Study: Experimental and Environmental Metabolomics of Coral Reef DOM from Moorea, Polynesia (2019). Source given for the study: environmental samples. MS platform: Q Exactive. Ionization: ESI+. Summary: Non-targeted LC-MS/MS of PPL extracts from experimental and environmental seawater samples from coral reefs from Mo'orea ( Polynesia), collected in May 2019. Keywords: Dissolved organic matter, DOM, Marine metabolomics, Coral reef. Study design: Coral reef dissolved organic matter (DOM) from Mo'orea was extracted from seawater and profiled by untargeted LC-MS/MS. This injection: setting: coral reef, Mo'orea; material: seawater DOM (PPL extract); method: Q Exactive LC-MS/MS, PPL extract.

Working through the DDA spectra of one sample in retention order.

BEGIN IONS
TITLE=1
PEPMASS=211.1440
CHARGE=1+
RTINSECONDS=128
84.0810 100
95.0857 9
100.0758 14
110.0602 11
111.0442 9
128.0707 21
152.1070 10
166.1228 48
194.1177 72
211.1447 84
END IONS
Composition C11H19N2O2+; not identified further.
Assigned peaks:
211.1447 C11H19N2O2+ precursor
194.1177 C11H16NO2+ (NH3 lost)
166.1228 C10H16NO+ (CH3NO lost)
152.1070 C9H14NO+ (C2H5NO lost)
128.0707 C6H10NO2+ (C5H9N lost)
111.0442 C6H7O2+ (C5H12N2 lost)
110.0602 C6H8NO+ (C5H11NO lost)
100.0758 C5H10NO+ (C6H9NO lost)
95.0857 C7H11+ (C4H8N2O2 lost)
84.0810 C5H10N+ (C6H9NO2 lost)

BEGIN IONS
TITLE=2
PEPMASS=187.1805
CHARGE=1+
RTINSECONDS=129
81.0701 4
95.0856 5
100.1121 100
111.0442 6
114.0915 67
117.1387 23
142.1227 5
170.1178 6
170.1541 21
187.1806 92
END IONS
Tentative composition C10H23N2O+. Another ion of the same compound would help confirm this.
Assigned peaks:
187.1806 C10H23N2O+ precursor
170.1541 C10H20NO+ (NH3 lost)
142.1227 C8H16NO+ (C2H7N lost)
117.1387 C6H17N2+ (C4H6O lost)
114.0915 C6H12NO+ (C4H11N lost)
100.1121 C6H14N+ (C4H9NO lost)
95.0856 C7H11+ (C3H12N2O lost)
81.0701 C6H9+ (C4H14N2O lost)

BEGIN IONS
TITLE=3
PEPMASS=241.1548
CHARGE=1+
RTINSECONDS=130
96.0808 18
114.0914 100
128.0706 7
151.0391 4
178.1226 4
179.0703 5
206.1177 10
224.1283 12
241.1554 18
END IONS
Composition C12H21N2O3+; not identified further.
Assigned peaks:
241.1554 C12H21N2O3+ precursor
224.1283 C12H18NO3+ (NH3 lost)
206.1177 C12H16NO2+ (H2O + NH3 lost)
178.1226 C11H16NO+ (CH5NO2 lost)
128.0706 C6H10NO2+ (C6H11NO lost)
114.0914 C6H12NO+ (C6H9NO2 lost)
96.0808 C6H10N+ (C6H11NO3 lost)

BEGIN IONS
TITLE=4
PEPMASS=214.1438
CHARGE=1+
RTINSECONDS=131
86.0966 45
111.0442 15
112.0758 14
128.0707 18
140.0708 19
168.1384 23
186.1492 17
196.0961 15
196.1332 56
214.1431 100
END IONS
Composition C11H20NO3+; not identified further.
Assigned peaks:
214.1431 C11H20NO3+ precursor
196.1332 C11H18NO2+ (H2O lost)
186.1492 C10H20NO2+ (CO lost)
168.1384 C10H18NO+ (CH2O2 lost)
140.0708 C7H10NO2+ (C4H10O lost)
128.0707 C6H10NO2+ (C5H10O lost)
112.0758 C6H10NO+ (C5H10O2 lost)
111.0442 C6H7O2+ (C5H13NO lost)
86.0966 C5H12N+ (C6H8O3 lost)

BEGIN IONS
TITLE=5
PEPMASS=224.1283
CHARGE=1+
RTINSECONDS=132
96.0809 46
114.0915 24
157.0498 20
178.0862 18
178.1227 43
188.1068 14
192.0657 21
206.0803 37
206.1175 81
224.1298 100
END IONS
Composition C12H18NO3+; not identified further.
Assigned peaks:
224.1298 C12H18NO3+ precursor
206.1175 C12H16NO2+ (H2O lost)
188.1068 C12H14NO+ (2 H2O lost)
178.1227 C11H16NO+ (CH2O2 lost)
178.0862 C10H12NO2+ (C2H6O lost)
114.0915 C6H12NO+ (C6H6O2 lost)
96.0809 C6H10N+ (C6H8O3 lost)

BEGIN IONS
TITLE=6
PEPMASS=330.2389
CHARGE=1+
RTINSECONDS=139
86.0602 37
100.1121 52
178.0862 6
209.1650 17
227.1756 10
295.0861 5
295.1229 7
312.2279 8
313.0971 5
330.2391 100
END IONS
Composition C16H32N3O4+; not identified further.
Assigned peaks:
330.2391 C16H32N3O4+ precursor
312.2279 C16H30N3O3+ (H2O lost)
227.1756 C12H23N2O2+ (C4H9NO2 lost)
209.1650 C12H21N2O+ (C4H11NO3 lost)
178.0862 C10H12NO2+ (C6H20N2O2 lost)
100.1121 C6H14N+
86.0602 C4H8NO+

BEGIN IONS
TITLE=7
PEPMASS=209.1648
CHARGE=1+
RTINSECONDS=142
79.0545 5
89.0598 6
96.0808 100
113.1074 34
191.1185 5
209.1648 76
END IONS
Composition C12H21N2O+; not identified further. May be an in-source fragment.
Assigned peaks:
209.1648 C12H21N2O+ precursor
113.1074 C6H13N2+ (C6H8O lost)
96.0808 C6H10N+ (C6H11NO lost)
79.0545 C6H7+ (C6H14N2O lost)

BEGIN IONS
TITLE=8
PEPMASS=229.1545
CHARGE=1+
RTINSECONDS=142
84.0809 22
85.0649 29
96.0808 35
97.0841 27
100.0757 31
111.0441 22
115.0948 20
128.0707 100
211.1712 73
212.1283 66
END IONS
Composition C11H21N2O3+; not identified further.
Assigned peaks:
212.1283 C11H18NO3+ (NH3 lost)
128.0707 C6H10NO2+ (C5H11NO lost)
111.0441 C6H7O2+ (C5H14N2O lost)
100.0757 C5H10NO+ (C6H11NO2 lost)
96.0808 C6H10N+ (C5H11NO3 lost)
85.0649 C5H9O+ (C6H12N2O2 lost)
84.0809 C5H10N+ (C6H11NO3 lost)

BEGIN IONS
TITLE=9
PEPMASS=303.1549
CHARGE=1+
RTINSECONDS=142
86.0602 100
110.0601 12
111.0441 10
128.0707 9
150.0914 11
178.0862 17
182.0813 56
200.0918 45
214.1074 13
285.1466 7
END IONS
C13H23N2O6+; most likely C13H22N2O6 as [M+H]+. No structure assigned.
Possible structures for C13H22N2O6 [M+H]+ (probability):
CC(NC(=O)CCCCC(=O)NCCCC(=O)O)C(=O)O (in silico): 0.16
none of these: 0.84
Assigned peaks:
214.1074 C10H16NO4+ (C3H7NO2 lost)
200.0918 C9H14NO4+ (C4H9NO2 lost)
182.0813 C9H12NO3+ (C4H11NO3 lost)
178.0862 C10H12NO2+ (C3H11NO4 lost)
150.0914 C9H12NO+ (C4H11NO5 lost)
128.0707 C6H10NO2+ (C7H13NO4 lost)
111.0441 C6H7O2+ (C7H16N2O4 lost)
110.0601 C6H8NO+ (C7H15NO5 lost)
86.0602 C4H8NO+

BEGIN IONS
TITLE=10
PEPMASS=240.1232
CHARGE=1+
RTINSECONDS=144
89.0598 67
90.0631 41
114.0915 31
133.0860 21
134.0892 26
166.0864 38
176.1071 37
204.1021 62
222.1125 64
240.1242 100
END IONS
C12H18NO4+; most likely C12H17NO4 as [M+H]+. No structure assigned.
Assigned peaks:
240.1242 C12H18NO4+ precursor
222.1125 C12H16NO3+ (H2O lost)
204.1021 C12H14NO2+ (2 H2O lost)
176.1071 C11H14NO+ (CH2O2 + H2O lost)
166.0864 C9H12NO2+ (C3H6O2 lost)
133.0860 C6H13O3+ (C6H5NO lost)
114.0915 C6H12NO+ (C6H6O3 lost)
89.0598 C4H9O2+ (C8H9NO2 lost)

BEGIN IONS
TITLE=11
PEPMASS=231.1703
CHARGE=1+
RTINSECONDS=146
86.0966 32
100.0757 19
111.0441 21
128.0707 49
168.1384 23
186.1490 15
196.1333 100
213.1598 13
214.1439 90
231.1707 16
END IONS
C11H23N2O3+; most likely C11H22N2O3 as [M+H]+. No structure assigned.
Possible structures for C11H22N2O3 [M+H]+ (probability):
NC(=O)CCCCC(=O)NCCCCCO (in silico): 0.14
none of these: 0.86
Assigned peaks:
231.1707 C11H23N2O3+ precursor
214.1439 C11H20NO3+ (NH3 lost)
213.1598 C11H21N2O2+ (H2O lost)
196.1333 C11H18NO2+ (H2O + NH3 lost)
186.1490 C10H20NO2+ (CH3NO lost)
168.1384 C10H18NO+ (CH5NO2 lost)
128.0707 C6H10NO2+ (C5H13NO lost)
111.0441 C6H7O2+ (C5H16N2O lost)
100.0757 C5H10NO+ (C6H13NO2 lost)
86.0966 C5H12N+ (C6H11NO3 lost)

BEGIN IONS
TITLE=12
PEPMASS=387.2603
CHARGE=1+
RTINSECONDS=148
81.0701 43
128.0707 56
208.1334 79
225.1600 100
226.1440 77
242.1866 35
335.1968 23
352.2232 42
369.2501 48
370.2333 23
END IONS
C18H35N4O5+; most likely C18H34N4O5 as [M+H]+. No structure assigned.
Assigned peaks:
370.2333 C18H32N3O5+ (NH3 lost)
369.2501 C18H33N4O4+ (H2O lost)
352.2232 C18H30N3O4+ (H2O + NH3 lost)
242.1866 C12H24N3O2+ (C6H11NO3 lost)
226.1440 C12H20NO3+ (C6H15N3O2 lost)
225.1600 C12H21N2O2+ (C6H14N2O3 lost)
208.1334 C12H18NO2+ (C6H17N3O3 lost)
128.0707 C6H10NO2+
81.0701 C6H9+

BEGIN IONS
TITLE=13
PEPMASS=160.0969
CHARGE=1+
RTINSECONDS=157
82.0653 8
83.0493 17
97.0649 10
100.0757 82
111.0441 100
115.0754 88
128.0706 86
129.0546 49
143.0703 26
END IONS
C7H14NO3+; most likely C7H13NO3 as [M+H]+. No structure assigned.
Assigned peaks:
143.0703 C7H11O3+ (NH3 lost)
129.0546 C6H9O3+ (CH5N lost)
128.0706 C6H10NO2+ (CH4O lost)
115.0754 C6H11O2+ (CH3NO lost)
111.0441 C6H7O2+ (CH7NO lost)
100.0757 C5H10NO+ (C2H4O2 lost)
97.0649 C6H9O+ (CH5NO2 lost)
83.0493 C5H7O+ (C2H7NO2 lost)
82.0653 C5H8N+ (C2H6O3 lost)

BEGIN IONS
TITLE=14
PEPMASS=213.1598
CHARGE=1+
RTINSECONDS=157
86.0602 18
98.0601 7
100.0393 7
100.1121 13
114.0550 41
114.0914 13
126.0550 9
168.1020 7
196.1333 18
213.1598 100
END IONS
Composition C11H21N2O2+; not identified further.
Assigned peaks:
213.1598 C11H21N2O2+ precursor
196.1333 C11H18NO2+ (NH3 lost)
168.1020 C9H14NO2+ (C2H7N lost)
126.0550 C6H8NO2+ (C5H13N lost)
114.0914 C6H12NO+ (C5H9NO lost)
114.0550 C5H8NO2+ (C6H13N lost)
100.1121 C6H14N+ (C5H7NO2 lost)
100.0393 C4H6NO2+ (C7H15N lost)
98.0601 C5H8NO+ (C6H13NO lost)
86.0602 C4H8NO+ (C7H13NO lost)

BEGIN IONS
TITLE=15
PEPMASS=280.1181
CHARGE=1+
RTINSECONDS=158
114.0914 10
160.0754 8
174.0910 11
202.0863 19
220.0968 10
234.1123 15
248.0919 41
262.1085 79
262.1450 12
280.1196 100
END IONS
Composition C14H18NO5+; not identified further.
Assigned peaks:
280.1196 C14H18NO5+ precursor
262.1085 C14H16NO4+ (H2O lost)
248.0919 C13H14NO4+ (CH4O lost)
234.1123 C13H16NO3+ (CH2O2 lost)
220.0968 C12H14NO3+ (C2H4O2 lost)
202.0863 C12H12NO2+ (C2H6O3 lost)
174.0910 C11H12NO+ (C3H6O4 lost)
160.0754 C10H10NO+ (C4H8O4 lost)
114.0914 C6H12NO+ (C8H6O4 lost)

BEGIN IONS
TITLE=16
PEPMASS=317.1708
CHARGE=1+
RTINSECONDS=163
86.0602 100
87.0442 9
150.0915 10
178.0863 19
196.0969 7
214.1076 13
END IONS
C14H25N2O6+; most likely C14H24N2O6 as [M+H]+. No structure assigned.
Possible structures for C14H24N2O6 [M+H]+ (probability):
4-{5-[(3-carboxypropyl)carbamoyl]pentanamido}butanoic acid, O=C(O)CCCNC(=O)CCCCC(=O)NCCCC(=O)O: 0.54
none of these: 0.46
Assigned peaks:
214.1076 C10H16NO4+ (C4H9NO2 lost)
196.0969 C10H14NO3+ (C4H11NO3 lost)
150.0915 C9H12NO+ (C5H13NO5 lost)
87.0442 C4H7O2+
86.0602 C4H8NO+

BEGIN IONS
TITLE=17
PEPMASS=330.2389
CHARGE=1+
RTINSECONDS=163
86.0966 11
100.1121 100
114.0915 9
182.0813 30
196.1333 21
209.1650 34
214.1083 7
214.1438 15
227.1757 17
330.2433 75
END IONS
Unknown.

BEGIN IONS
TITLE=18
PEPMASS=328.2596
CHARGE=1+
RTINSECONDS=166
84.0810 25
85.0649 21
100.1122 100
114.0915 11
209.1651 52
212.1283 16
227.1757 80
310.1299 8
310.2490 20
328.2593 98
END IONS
C17H34N3O3+; most likely C17H33N3O3 as [M+H]+. No structure assigned.
Assigned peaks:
328.2593 C17H34N3O3+ precursor
310.2490 C17H32N3O2+ (H2O lost)
227.1757 C12H23N2O2+ (C5H11NO lost)
212.1283 C11H18NO3+ (C6H16N2 lost)
209.1651 C12H21N2O+ (C5H13NO2 lost)
114.0915 C6H12NO+
100.1122 C6H14N+
85.0649 C5H9O+
84.0810 C5H10N+

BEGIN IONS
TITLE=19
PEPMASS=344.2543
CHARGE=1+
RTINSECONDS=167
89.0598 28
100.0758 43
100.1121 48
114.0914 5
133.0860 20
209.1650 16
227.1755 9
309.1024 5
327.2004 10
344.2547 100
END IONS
C17H34N3O4+; most likely C17H33N3O4 as [M+H]+. No structure assigned.
Assigned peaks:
344.2547 C17H34N3O4+ precursor
227.1755 C12H23N2O2+ (C5H11NO2 lost)
209.1650 C12H21N2O+ (C5H13NO3 lost)
114.0914 C6H12NO+
100.1121 C6H14N+
100.0758 C5H10NO+

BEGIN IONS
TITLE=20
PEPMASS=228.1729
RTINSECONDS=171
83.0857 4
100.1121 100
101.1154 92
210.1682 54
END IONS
No annotation.
